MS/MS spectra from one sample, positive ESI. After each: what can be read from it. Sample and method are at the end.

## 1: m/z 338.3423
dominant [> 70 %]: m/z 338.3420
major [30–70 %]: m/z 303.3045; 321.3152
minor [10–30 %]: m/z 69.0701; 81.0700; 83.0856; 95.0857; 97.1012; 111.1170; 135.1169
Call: Lipid FA 22:1 amide (C22H43NO, [M+H]+), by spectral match. Double-bond position and branching are not determined. Compound class: fatty acid amide.
Assigned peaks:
- 69.0701 C5H9+
- 81.0700 C6H9+
- 83.0856 C6H11+
- 95.0857 C7H11+
- 97.1012 C7H13+
- 111.1170 C8H15+
- 135.1169 C10H15+
- 303.3045 C22H39+ (H2O + NH3 lost)
- 321.3152 C22H41O+ (NH3 lost)
- 338.3420 C22H44NO+ precursor

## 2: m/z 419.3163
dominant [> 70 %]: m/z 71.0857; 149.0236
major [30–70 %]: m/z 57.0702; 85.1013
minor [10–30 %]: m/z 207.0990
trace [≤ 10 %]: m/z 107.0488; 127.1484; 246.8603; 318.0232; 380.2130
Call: Ion C26H43O4+; neutral C26H42O4, RDBE 6; structure open.
Assigned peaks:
- 57.0702 C4H9+
- 71.0857 C5H11+
- 85.1013 C6H13+
- 149.0236 C8H5O3+

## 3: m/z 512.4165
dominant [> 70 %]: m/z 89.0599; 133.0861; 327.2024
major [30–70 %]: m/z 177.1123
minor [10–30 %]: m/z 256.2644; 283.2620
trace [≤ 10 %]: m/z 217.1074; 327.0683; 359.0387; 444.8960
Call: The ion is C26H58NO8+.
Assigned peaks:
- 89.0599 C4H9O2+
- 133.0861 C6H13O3+
- 177.1123 C8H17O4+
- 217.1074 C10H17O5+
- 256.2644 C16H34NO+
- 327.2024 C14H31O8+ (C12H27N lost)

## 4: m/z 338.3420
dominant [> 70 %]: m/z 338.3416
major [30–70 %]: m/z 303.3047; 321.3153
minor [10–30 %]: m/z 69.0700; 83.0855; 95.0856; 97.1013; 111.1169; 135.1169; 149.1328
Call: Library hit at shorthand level: FA 22:1 amide | C22H43NO | [M+H]+.
Assigned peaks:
- 69.0700 C5H9+
- 83.0855 C6H11+
- 95.0856 C7H11+
- 97.1013 C7H13+
- 111.1169 C8H15+
- 135.1169 C10H15+
- 149.1328 C11H17+ (C11H27NO lost)
- 303.3047 C22H39+ (H2O + NH3 lost)
- 321.3153 C22H41O+ (NH3 lost)
- 338.3416 C22H44NO+ precursor

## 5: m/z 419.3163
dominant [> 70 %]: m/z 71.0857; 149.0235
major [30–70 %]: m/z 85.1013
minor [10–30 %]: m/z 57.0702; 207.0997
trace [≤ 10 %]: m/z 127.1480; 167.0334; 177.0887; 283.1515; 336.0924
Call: Ion C26H43O4+; neutral C26H42O4, RDBE 6; structure open.
Assigned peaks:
- 57.0702 C4H9+
- 71.0857 C5H11+
- 85.1013 C6H13+
- 149.0235 C8H5O3+

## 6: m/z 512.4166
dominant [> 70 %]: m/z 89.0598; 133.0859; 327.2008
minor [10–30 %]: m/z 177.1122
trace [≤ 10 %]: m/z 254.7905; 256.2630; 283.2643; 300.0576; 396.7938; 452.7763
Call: Ion C26H58NO8+, likely [M+NH4]+ of C26H54O8; structure open. Class: Organooxygen compounds.
Ranked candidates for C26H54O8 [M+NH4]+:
- Dodecylheptaglycol, CCCCCCCCCCCCOCCOCCOCCOCCOCCOCCOCCO, p=0.30
- CCCCCCCCCCC(C)OCCOCCOCCOCCOCCOCCOCCO (in silico), p=0.05
- something else, p=0.65
Assigned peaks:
- 89.0598 C4H9O2+
- 133.0859 C6H13O3+
- 177.1122 C8H17O4+
- 256.2630 C16H34NO+
- 327.2008 C14H31O8+ (C12H27N lost)

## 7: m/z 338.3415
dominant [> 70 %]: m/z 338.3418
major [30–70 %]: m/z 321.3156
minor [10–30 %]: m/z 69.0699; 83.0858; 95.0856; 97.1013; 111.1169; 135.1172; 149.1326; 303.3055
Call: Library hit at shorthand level: FA 22:1 amide | C22H43NO | [M+H]+. Class: fatty acid amide.
Assigned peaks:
- 69.0699 C5H9+
- 83.0858 C6H11+
- 95.0856 C7H11+
- 97.1013 C7H13+
- 111.1169 C8H15+
- 135.1172 C10H15+
- 149.1326 C11H17+ (C11H27NO lost)
- 303.3055 C22H39+ (H2O + NH3 lost)
- 321.3156 C22H41O+ (NH3 lost)
- 338.3418 C22H44NO+ precursor

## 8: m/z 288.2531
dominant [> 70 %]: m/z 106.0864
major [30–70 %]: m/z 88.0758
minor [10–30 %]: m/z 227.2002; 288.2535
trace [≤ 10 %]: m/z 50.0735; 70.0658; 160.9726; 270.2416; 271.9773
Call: Level 2: Lauryl diethanolamide | C16H33NO3 | [M+H]+ | CCCCCCCCCCCC(=O)N(CCO)CCO Chain, branch and double-bond positions are not determined. Belongs to Fatty Acyls.
Assigned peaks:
- 70.0658 C4H8N+
- 88.0758 C4H10NO+
- 106.0864 C4H12NO2+ (C12H22O lost)
- 227.2002 C14H27O2+ (C2H7NO lost)
- 288.2535 C16H34NO3+ precursor

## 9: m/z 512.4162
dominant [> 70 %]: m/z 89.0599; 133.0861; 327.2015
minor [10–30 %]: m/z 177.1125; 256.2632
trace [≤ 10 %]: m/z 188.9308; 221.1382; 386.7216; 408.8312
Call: Ion C26H58NO8+, likely [M+NH4]+ of C26H54O8; structure open. Class: Organooxygen compounds.
Ranked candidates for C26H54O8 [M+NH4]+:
- Dodecylheptaglycol, CCCCCCCCCCCCOCCOCCOCCOCCOCCOCCOCCO, p=0.30
- CCCCCCCCCCC(C)OCCOCCOCCOCCOCCOCCOCCO (in silico), p=0.05
- something else, p=0.65
Assigned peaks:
- 89.0599 C4H9O2+
- 133.0861 C6H13O3+
- 177.1125 C8H17O4+
- 221.1382 C10H21O5+
- 256.2632 C16H34NO+
- 327.2015 C14H31O8+ (C12H27N lost)

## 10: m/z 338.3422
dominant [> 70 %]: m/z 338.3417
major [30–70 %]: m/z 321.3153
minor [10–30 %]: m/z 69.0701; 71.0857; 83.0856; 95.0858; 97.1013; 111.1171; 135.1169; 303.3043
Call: C22H43NO, seen as [M+H]+: FA 22:1 amide. Belongs to fatty acid amide.
Assigned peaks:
- 69.0701 C5H9+
- 71.0857 C5H11+
- 83.0856 C6H11+
- 95.0858 C7H11+
- 97.1013 C7H13+
- 111.1171 C8H15+
- 135.1169 C10H15+
- 303.3043 C22H39+ (H2O + NH3 lost)
- 321.3153 C22H41O+ (NH3 lost)
- 338.3417 C22H44NO+ precursor

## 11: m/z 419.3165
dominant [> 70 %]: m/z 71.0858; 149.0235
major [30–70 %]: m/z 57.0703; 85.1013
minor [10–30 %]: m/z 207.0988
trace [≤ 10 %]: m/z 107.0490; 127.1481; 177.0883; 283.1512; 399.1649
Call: Level 4: C26H43O4+.
Assigned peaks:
- 57.0703 C4H9+
- 71.0858 C5H11+
- 85.1013 C6H13+
- 127.1481 C9H19+
- 149.0235 C8H5O3+

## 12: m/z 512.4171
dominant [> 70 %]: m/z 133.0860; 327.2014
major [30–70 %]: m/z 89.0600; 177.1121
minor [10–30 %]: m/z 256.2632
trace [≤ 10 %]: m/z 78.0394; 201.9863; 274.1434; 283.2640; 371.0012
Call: Ion C26H58NO8+, likely [M+NH4]+ of C26H54O8; structure open. Class: Organooxygen compounds.
Ranked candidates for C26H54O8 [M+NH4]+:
- Dodecylheptaglycol, CCCCCCCCCCCCOCCOCCOCCOCCOCCOCCOCCO, p=0.30
- CCCCCCCCCCC(C)OCCOCCOCCOCCOCCOCCOCCO (in silico), p=0.05
- something else, p=0.65
Assigned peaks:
- 89.0600 C4H9O2+
- 133.0860 C6H13O3+
- 177.1121 C8H17O4+
- 256.2632 C16H34NO+
- 327.2014 C14H31O8+ (C12H27N lost)

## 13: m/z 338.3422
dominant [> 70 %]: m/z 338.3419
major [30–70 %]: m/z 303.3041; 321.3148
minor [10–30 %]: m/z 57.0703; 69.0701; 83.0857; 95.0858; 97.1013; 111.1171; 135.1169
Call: C22H43NO, seen as [M+H]+: FA 22:1 amide. (fatty acid amide).
Assigned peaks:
- 57.0703 C4H9+
- 69.0701 C5H9+
- 83.0857 C6H11+
- 95.0858 C7H11+
- 97.1013 C7H13+
- 111.1171 C8H15+
- 135.1169 C10H15+
- 303.3041 C22H39+ (H2O + NH3 lost)
- 321.3148 C22H41O+ (NH3 lost)
- 338.3419 C22H44NO+ precursor

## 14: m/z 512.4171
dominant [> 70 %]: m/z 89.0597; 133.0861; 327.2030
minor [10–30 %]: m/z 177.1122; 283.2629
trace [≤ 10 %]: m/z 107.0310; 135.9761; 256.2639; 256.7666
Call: Ion C26H58NO8+, likely [M+NH4]+ of C26H54O8; structure open. Class: Organooxygen compounds.
Ranked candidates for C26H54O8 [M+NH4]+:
- Dodecylheptaglycol, CCCCCCCCCCCCOCCOCCOCCOCCOCCOCCOCCO, p=0.30
- CCCCCCCCCCC(C)OCCOCCOCCOCCOCCOCCOCCO (in silico), p=0.05
- something else, p=0.65
Assigned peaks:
- 89.0597 C4H9O2+
- 133.0861 C6H13O3+
- 177.1122 C8H17O4+
- 256.2639 C16H34NO+
- 327.2030 C14H31O8+ (C12H27N lost)

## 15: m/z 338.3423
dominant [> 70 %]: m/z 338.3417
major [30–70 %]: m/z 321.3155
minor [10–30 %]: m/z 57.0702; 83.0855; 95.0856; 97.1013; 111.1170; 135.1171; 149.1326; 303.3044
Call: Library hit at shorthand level: FA 22:1 amide | C22H43NO | [M+H]+.
Assigned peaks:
- 57.0702 C4H9+
- 83.0855 C6H11+
- 95.0856 C7H11+
- 97.1013 C7H13+
- 111.1170 C8H15+
- 135.1171 C10H15+
- 149.1326 C11H17+ (C11H27NO lost)
- 303.3044 C22H39+ (H2O + NH3 lost)
- 321.3155 C22H41O+ (NH3 lost)
- 338.3417 C22H44NO+ precursor

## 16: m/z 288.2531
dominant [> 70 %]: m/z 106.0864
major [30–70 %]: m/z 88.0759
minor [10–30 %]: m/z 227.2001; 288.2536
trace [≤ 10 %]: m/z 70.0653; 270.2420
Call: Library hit: Lauryl diethanolamide; C16H33NO3; [M+H]+; CCCCCCCCCCCC(=O)N(CCO)CCO. Branching and double-bond position are not determined by this spectrum. Compound class: Fatty Acyls.
Assigned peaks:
- 70.0653 C4H8N+
- 88.0759 C4H10NO+
- 106.0864 C4H12NO2+ (C12H22O lost)
- 227.2001 C14H27O2+ (C2H7NO lost)
- 288.2536 C16H34NO3+ precursor

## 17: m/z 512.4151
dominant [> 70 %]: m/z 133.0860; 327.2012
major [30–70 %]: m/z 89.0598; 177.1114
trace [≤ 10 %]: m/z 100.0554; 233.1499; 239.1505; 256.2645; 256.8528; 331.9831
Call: Ion C26H58NO8+, likely [M+NH4]+ of C26H54O8; structure open. Class: Organooxygen compounds.
Ranked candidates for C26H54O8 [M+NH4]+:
- Dodecylheptaglycol, CCCCCCCCCCCCOCCOCCOCCOCCOCCOCCOCCO, p=0.30
- CCCCCCCCCCC(C)OCCOCCOCCOCCOCCOCCOCCO (in silico), p=0.05
- something else, p=0.65
Assigned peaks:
- 89.0598 C4H9O2+
- 133.0860 C6H13O3+
- 177.1114 C8H17O4+
- 256.2645 C16H34NO+
- 327.2012 C14H31O8+ (C12H27N lost)

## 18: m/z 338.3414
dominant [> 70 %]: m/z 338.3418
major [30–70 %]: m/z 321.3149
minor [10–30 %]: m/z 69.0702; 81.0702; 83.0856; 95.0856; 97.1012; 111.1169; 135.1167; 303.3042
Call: Lipid FA 22:1 amide (C22H43NO, [M+H]+), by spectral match.
Assigned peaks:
- 69.0702 C5H9+
- 81.0702 C6H9+
- 83.0856 C6H11+
- 95.0856 C7H11+
- 97.1012 C7H13+
- 111.1169 C8H15+
- 135.1167 C10H15+
- 303.3042 C22H39+ (H2O + NH3 lost)
- 321.3149 C22H41O+ (NH3 lost)
- 338.3418 C22H44NO+ precursor

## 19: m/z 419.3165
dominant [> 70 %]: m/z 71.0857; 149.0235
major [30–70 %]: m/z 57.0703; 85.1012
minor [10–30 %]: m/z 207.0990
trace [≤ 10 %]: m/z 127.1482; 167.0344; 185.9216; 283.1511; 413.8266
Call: Best formula C26H42O4 as [M+H]+; not identified further.
Assigned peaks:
- 57.0703 C4H9+
- 71.0857 C5H11+
- 85.1012 C6H13+
- 149.0235 C8H5O3+

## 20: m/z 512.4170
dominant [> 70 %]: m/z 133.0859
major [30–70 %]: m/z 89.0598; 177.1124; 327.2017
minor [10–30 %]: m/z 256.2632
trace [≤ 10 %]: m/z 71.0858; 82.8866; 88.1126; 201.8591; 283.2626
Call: Ion C26H58NO8+, likely [M+NH4]+ of C26H54O8; structure open. Class: Organooxygen compounds.
Ranked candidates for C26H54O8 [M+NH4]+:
- Dodecylheptaglycol, CCCCCCCCCCCCOCCOCCOCCOCCOCCOCCOCCO, p=0.30
- CCCCCCCCCCC(C)OCCOCCOCCOCCOCCOCCOCCO (in silico), p=0.05
- something else, p=0.65
Assigned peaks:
- 71.0858 C5H11+
- 89.0598 C4H9O2+
- 133.0859 C6H13O3+
- 177.1124 C8H17O4+
- 256.2632 C16H34NO+
- 327.2017 C14H31O8+ (C12H27N lost)

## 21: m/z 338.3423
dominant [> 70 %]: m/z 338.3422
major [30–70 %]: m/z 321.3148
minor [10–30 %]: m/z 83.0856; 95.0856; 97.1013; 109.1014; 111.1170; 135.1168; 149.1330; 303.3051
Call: FA 22:1 amide, C22H43NO, [M+H]+ (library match). Double-bond position and branching are not determined.
Assigned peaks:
- 83.0856 C6H11+
- 95.0856 C7H11+
- 97.1013 C7H13+
- 109.1014 C8H13+
- 111.1170 C8H15+
- 135.1168 C10H15+
- 149.1330 C11H17+ (C11H27NO lost)
- 303.3051 C22H39+ (H2O + NH3 lost)
- 321.3148 C22H41O+ (NH3 lost)
- 338.3422 C22H44NO+ precursor

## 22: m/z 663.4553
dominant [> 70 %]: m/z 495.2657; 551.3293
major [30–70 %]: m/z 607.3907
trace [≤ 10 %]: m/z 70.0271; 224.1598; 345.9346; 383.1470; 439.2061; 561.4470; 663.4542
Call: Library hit: Tris(2,4-di-tert-butylphenyl)phosphate; C42H63O4P; [M+H]+; CC(C)(C)c1ccc(OP(=O)(Oc2ccc(C(C)(C)C)cc2C(C)(C)C)Oc2ccc(C(C)(C)C)cc2C(C)(C)C)c(C(C)(C)C)c1.
Assigned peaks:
- 495.2657 C30H40O4P+ (C12H24 lost)
- 551.3293 C34H48O4P+ (C8H16 lost)
- 607.3907 C38H56O4P+ (C4H8 lost)
- 663.4542 C42H64O4P+ precursor

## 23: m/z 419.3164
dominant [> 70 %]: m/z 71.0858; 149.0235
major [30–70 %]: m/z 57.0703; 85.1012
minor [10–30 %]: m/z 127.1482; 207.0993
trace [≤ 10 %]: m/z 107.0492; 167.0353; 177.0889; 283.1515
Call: Level 4: C26H42O4 | [M+H]+.
Assigned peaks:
- 57.0703 C4H9+
- 71.0858 C5H11+
- 85.1012 C6H13+
- 127.1482 C9H19+
- 149.0235 C8H5O3+

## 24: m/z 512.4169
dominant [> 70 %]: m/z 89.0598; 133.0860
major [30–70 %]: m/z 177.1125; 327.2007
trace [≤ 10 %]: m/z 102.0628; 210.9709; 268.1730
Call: Ion C26H58NO8+, likely [M+NH4]+ of C26H54O8; structure open. Class: Organooxygen compounds.
Ranked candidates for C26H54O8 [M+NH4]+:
- Dodecylheptaglycol, CCCCCCCCCCCCOCCOCCOCCOCCOCCOCCOCCO, p=0.30
- CCCCCCCCCCC(C)OCCOCCOCCOCCOCCOCCOCCO (in silico), p=0.05
- something else, p=0.65
Assigned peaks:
- 89.0598 C4H9O2+
- 133.0860 C6H13O3+
- 177.1125 C8H17O4+
- 327.2007 C14H31O8+ (C12H27N lost)

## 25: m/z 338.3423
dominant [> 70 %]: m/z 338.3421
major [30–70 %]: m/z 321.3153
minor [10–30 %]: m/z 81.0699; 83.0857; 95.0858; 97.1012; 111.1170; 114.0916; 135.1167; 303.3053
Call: [M+H]+ of FA 22:1 amide, C22H43NO; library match, given at the level the spectrum supports. Double-bond position and branching are not determined. (fatty acid amide).
Assigned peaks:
- 81.0699 C6H9+
- 83.0857 C6H11+
- 95.0858 C7H11+
- 97.1012 C7H13+
- 111.1170 C8H15+
- 114.0916 C6H12NO+
- 135.1167 C10H15+
- 303.3053 C22H39+ (H2O + NH3 lost)
- 321.3153 C22H41O+ (NH3 lost)
- 338.3421 C22H44NO+ precursor

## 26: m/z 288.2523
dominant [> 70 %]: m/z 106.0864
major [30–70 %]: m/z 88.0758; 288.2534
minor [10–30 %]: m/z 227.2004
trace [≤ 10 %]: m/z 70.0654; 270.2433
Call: [M+H]+ of C16H33NO3: Lauryl diethanolamide, CCCCCCCCCCCC(=O)N(CCO)CCO, or an isomer much like it.
Ranked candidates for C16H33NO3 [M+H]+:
- Lauryl diethanolamide, CCCCCCCCCCCC(=O)N(CCO)CCO, p=0.16
- something else, p=0.84
Assigned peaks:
- 88.0758 C4H10NO+
- 106.0864 C4H12NO2+ (C12H22O lost)
- 227.2004 C14H27O2+ (C2H7NO lost)
- 288.2534 C16H34NO3+ precursor

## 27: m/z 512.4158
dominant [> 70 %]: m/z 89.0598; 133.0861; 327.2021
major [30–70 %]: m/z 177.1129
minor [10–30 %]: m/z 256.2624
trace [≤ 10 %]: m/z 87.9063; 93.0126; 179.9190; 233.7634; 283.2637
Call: Ion C26H58NO8+, likely [M+NH4]+ of C26H54O8; structure open. Class: Organooxygen compounds.
Ranked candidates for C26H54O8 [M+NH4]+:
- Dodecylheptaglycol, CCCCCCCCCCCCOCCOCCOCCOCCOCCOCCOCCO, p=0.30
- CCCCCCCCCCC(C)OCCOCCOCCOCCOCCOCCOCCO (in silico), p=0.05
- something else, p=0.65
Assigned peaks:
- 89.0598 C4H9O2+
- 133.0861 C6H13O3+
- 177.1129 C8H17O4+
- 327.2021 C14H31O8+ (C12H27N lost)

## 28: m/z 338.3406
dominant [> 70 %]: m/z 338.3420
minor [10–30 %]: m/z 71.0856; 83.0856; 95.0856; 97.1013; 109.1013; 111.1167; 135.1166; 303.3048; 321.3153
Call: Lipid FA 22:1 amide (C22H43NO, [M+H]+), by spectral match. Belongs to fatty acid amide.
Assigned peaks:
- 71.0856 C5H11+
- 83.0856 C6H11+
- 95.0856 C7H11+
- 97.1013 C7H13+
- 109.1013 C8H13+
- 111.1167 C8H15+
- 135.1166 C10H15+
- 303.3048 C22H39+ (H2O + NH3 lost)
- 321.3153 C22H41O+ (NH3 lost)
- 338.3420 C22H44NO+ precursor

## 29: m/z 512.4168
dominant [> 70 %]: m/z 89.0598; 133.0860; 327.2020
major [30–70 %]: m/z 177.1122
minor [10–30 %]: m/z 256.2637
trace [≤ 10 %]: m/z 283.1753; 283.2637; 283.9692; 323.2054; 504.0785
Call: Ion C26H58NO8+, likely [M+NH4]+ of C26H54O8; structure open. Class: Organooxygen compounds.
Ranked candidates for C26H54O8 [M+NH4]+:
- Dodecylheptaglycol, CCCCCCCCCCCCOCCOCCOCCOCCOCCOCCOCCO, p=0.30
- CCCCCCCCCCC(C)OCCOCCOCCOCCOCCOCCOCCO (in silico), p=0.05
- something else, p=0.65
Assigned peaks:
- 89.0598 C4H9O2+
- 133.0860 C6H13O3+
- 177.1122 C8H17O4+
- 256.2637 C16H34NO+
- 283.1753 C12H27O7+
- 327.2020 C14H31O8+ (C12H27N lost)

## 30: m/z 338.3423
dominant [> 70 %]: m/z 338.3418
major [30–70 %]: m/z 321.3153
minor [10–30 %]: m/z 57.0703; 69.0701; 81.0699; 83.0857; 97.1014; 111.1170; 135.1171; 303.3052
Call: [M+H]+ of FA 22:1 amide, C22H43NO; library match, given at the level the spectrum supports. (fatty acid amide).
Assigned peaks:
- 57.0703 C4H9+
- 69.0701 C5H9+
- 81.0699 C6H9+
- 83.0857 C6H11+
- 97.1014 C7H13+
- 111.1170 C8H15+
- 135.1171 C10H15+
- 303.3052 C22H39+ (H2O + NH3 lost)
- 321.3153 C22H41O+ (NH3 lost)
- 338.3418 C22H44NO+ precursor

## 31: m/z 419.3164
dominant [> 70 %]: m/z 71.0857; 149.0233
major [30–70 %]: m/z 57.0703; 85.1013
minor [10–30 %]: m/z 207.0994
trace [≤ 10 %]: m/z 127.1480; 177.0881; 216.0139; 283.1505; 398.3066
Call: C26H43O4+ fits the precursor and fragments; [M+H]+ of C26H42O4. Structure not assigned.
Assigned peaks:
- 57.0703 C4H9+
- 71.0857 C5H11+
- 85.1013 C6H13+
- 127.1480 C9H19+
- 149.0233 C8H5O3+

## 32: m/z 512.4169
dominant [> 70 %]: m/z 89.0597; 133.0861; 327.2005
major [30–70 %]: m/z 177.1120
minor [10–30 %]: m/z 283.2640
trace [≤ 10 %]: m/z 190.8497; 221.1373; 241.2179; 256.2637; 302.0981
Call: Ion C26H58NO8+, likely [M+NH4]+ of C26H54O8; structure open. Class: Organooxygen compounds.
Ranked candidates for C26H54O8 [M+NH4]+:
- Dodecylheptaglycol, CCCCCCCCCCCCOCCOCCOCCOCCOCCOCCOCCO, p=0.30
- CCCCCCCCCCC(C)OCCOCCOCCOCCOCCOCCOCCO (in silico), p=0.05
- something else, p=0.65
Assigned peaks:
- 89.0597 C4H9O2+
- 133.0861 C6H13O3+
- 177.1120 C8H17O4+
- 256.2637 C16H34NO+

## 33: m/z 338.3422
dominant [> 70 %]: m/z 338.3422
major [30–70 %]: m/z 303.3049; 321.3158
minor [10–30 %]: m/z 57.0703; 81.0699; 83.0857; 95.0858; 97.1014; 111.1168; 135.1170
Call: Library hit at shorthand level: FA 22:1 amide | C22H43NO | [M+H]+.
Assigned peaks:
- 57.0703 C4H9+
- 81.0699 C6H9+
- 83.0857 C6H11+
- 95.0858 C7H11+
- 97.1014 C7H13+
- 111.1168 C8H15+
- 135.1170 C10H15+
- 303.3049 C22H39+ (H2O + NH3 lost)
- 321.3158 C22H41O+ (NH3 lost)
- 338.3422 C22H44NO+ precursor

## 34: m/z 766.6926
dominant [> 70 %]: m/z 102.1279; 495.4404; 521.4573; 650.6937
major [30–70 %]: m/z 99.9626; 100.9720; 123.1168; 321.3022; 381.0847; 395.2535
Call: The ion is C47H92NO6+. Class: Glycerolipids.
Assigned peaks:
- 123.1168 C9H15+
- 495.4404 C31H59O4+
- 521.4573 C33H61O4+

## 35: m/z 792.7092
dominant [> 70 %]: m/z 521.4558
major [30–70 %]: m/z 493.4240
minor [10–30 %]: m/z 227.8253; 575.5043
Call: Ion formula probably C49H94NO6+.
Assigned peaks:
- 493.4240 C31H57O4+
- 521.4558 C33H61O4+
- 575.5043 C37H67O4+

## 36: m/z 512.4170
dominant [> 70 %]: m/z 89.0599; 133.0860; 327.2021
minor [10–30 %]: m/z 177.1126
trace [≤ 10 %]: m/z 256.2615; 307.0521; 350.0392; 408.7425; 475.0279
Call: Ion C26H58NO8+, likely [M+NH4]+ of C26H54O8; structure open. Class: Organooxygen compounds.
Ranked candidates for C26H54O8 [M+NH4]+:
- Dodecylheptaglycol, CCCCCCCCCCCCOCCOCCOCCOCCOCCOCCOCCO, p=0.30
- CCCCCCCCCCC(C)OCCOCCOCCOCCOCCOCCOCCO (in silico), p=0.05
- something else, p=0.65
Assigned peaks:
- 89.0599 C4H9O2+
- 133.0860 C6H13O3+
- 177.1126 C8H17O4+
- 327.2021 C14H31O8+ (C12H27N lost)

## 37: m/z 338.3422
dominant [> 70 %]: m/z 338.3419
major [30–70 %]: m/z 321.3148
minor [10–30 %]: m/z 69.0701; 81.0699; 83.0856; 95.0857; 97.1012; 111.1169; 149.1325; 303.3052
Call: [M+H]+ of FA 22:1 amide, C22H43NO; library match, given at the level the spectrum supports.
Assigned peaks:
- 69.0701 C5H9+
- 81.0699 C6H9+
- 83.0856 C6H11+
- 95.0857 C7H11+
- 97.1012 C7H13+
- 111.1169 C8H15+
- 149.1325 C11H17+ (C11H27NO lost)
- 303.3052 C22H39+ (H2O + NH3 lost)
- 321.3148 C22H41O+ (NH3 lost)
- 338.3419 C22H44NO+ precursor

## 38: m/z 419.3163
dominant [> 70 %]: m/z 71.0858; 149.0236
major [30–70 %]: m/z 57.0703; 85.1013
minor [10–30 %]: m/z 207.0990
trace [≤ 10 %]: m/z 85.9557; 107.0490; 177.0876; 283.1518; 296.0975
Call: Formula C26H42O4 ([M+H]+), rings plus double bonds: 6. No structure assigned.
Assigned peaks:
- 57.0703 C4H9+
- 71.0858 C5H11+
- 85.1013 C6H13+
- 149.0236 C8H5O3+

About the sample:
Sample origin: Homo sapiens
Instrument: Thermo Q Exactive Orbitrap
Preparation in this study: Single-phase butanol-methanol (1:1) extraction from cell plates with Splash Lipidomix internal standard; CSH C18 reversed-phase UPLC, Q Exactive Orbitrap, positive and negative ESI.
Study design: Lipidomics of LNCaP AI prostate cancer cells, with THEM6 knockout clones studied against control cells. Runs are labelled T0, T1 and T7 across three independent experiments, and in positive and negative polarity.
Run details: material: LNCaP AI cells; extract: butanol-methanol (1:1); method: positive polarity, reversed-phase C18; chromatography: Reversed phase; Acquity CSH C18 (100 x 2.1mm, 1.7um)
Dataset: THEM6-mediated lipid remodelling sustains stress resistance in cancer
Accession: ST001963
